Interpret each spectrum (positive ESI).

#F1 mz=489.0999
{{69.0119, 3}|{75.8922, 4}|{92.8984, 3}|{185.0420, 13} [C6H10NaO5+]|{227.1823, 3}|{327.0472, 47} [C15H12NaO7+]|{337.0529, 7} [C13H14NaO9+]|{489.0994, 100} [C21H22NaO12+ (precursor)]}
Interpretation: Likely formula C21H22O12 ([M+Na]+, ion C21H22NaO12+). Estimated probability 0.98. tR 3.6 min.
Chance of each structure for C21H22O12 [M+Na]+: O=C1CC(c2cc(O)c(O)c(O)c2)Oc2cc(OC3OC(CO)C(O)C(O)C3O)cc(O)c21, p=13%; not listed, p=87%

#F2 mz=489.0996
{{185.0416, 12} [C6H10NaO5+]|{327.0470, 33} [C15H12NaO7+]|{337.0522, 14} [C13H14NaO9+]|{337.1426, 2}|{337.1832, 2}|{489.0992, 100} [C21H22NaO12+ (precursor)]}
Interpretation: Likely formula C21H22O12 ([M+Na]+, ion C21H22NaO12+). Estimated probability 0.98. tR 3.7 min.
Chance of each structure for C21H22O12 [M+Na]+: O=C1CC(c2cc(O)c(O)c(O)c2)Oc2cc(OC3OC(CO)C(O)C(O)C3O)cc(O)c21, p=13%; not listed, p=87%

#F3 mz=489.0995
{{185.0417, 13} [C6H10NaO5+]|{327.0469, 30} [C15H12NaO7+]|{337.0520, 13} [C13H14NaO9+]|{355.0622, 1}|{489.0992, 100} [C21H22NaO12+ (precursor)]}
Interpretation: Likely formula C21H22O12 ([M+Na]+, ion C21H22NaO12+). Estimated probability 1.00. tR 3.7 min.
Chance of each structure for C21H22O12 [M+Na]+: O=C1CC(c2cc(O)c(O)c(O)c2)Oc2cc(OC3OC(CO)C(O)C(O)C3O)cc(O)c21, p=13%; not listed, p=87%

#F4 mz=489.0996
{{54.9170, 1}|{185.0420, 13} [C6H10NaO5+]|{212.7679, 1}|{248.1861, 1}|{268.0945, 1}|{327.0468, 27} [C15H12NaO7+]|{337.0520, 13} [C13H14NaO9+]|{489.0992, 100} [C21H22NaO12+ (precursor)]}
Interpretation: Likely formula C21H22O12 ([M+Na]+, ion C21H22NaO12+). Estimated probability 1.00. tR 3.7 min.
Chance of each structure for C21H22O12 [M+Na]+: O=C1CC(c2cc(O)c(O)c(O)c2)Oc2cc(OC3OC(CO)C(O)C(O)C3O)cc(O)c21, p=13%; not listed, p=87%

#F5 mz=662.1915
{{111.0441, 4} [C6H7O2+]|{137.0231, 59} [C7H5O3+]|{139.0386, 11} [C7H7O3+]|{155.0336, 100} [C7H7O4+]|{167.0336, 97} [C8H7O4+]|{337.1771, 3}}
Interpretation: Likely formula C27H32O18 ([M+NH4]+, ion C27H36NO18+). Estimated probability 0.94. tR 3.7 min.

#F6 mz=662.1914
{{111.0442, 5} [C6H7O2+]|{137.0231, 56} [C7H5O3+]|{139.0390, 13} [C7H7O3+]|{155.0336, 93} [C7H7O4+]|{167.0336, 100} [C8H7O4+]}
Interpretation: Likely formula C27H32O18 ([M+NH4]+, ion C27H36NO18+). Estimated probability 0.94. tR 3.7 min.

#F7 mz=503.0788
{{185.0417, 17} [C6H10NaO5+]|{271.9227, 4}|{337.1557, 11}|{341.0259, 45} [C15H10NaO8+]|{503.0780, 100} [C21H20NaO13+ (precursor)]}
Interpretation: Likely formula C21H20O13 ([M+Na]+, ion C21H20NaO13+). Estimated probability 0.96. tR 3.8 min.
Chance of each structure for C21H20O13 [M+Na]+: Gossypin, O=c1c(O)c(-c2ccc(O)c(O)c2)oc2c(OC3OC(CO)C(O)C(O)C3O)c(O)cc(O)c12, p=17%; Myricetin-3-O-galactoside, O=c1c(OC2OC(CO)C(O)C(O)C2O)c(-c2cc(O)c(O)c(O)c2)oc2cc(O)cc(O)c12, p=13%; Quercetagitrin, O=c1c(O)c(-c2ccc(O)c(O)c2)oc2cc(OC3OC(CO)C(O)C(O)C3O)c(O)c(O)c12, p=6%; not listed, p=64%

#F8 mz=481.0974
{{85.0288, 8}|{153.0180, 100} [C7H5O4+]|{181.0492, 3}|{195.0285, 14}|{209.0441, 24} [C10H9O5+]|{247.0600, 5}|{251.0546, 3} [C12H11O6+]|{255.0490, 5}|{275.0542, 8} [C14H11O6+]|{293.0658, 5} [C14H13O7+]|{319.0443, 41} [C15H11O8+]}
Interpretation: C21H20O13, [M+H]+: 11-o-Galloylbergenin or an isomer (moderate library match). COc1c(O)cc2c(c1O)C1OC(COC(=O)c3cc(O)c(O)c(O)c3)C(O)C(O)C1OC2=O. Belongs to Benzene and substituted derivatives. tR 3.8 min.

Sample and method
Sample origin: Saxifraga stolonifera
Acquired on: Orbitrap Fusion
This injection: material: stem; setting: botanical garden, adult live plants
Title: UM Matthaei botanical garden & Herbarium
Keywords: Plant peptides
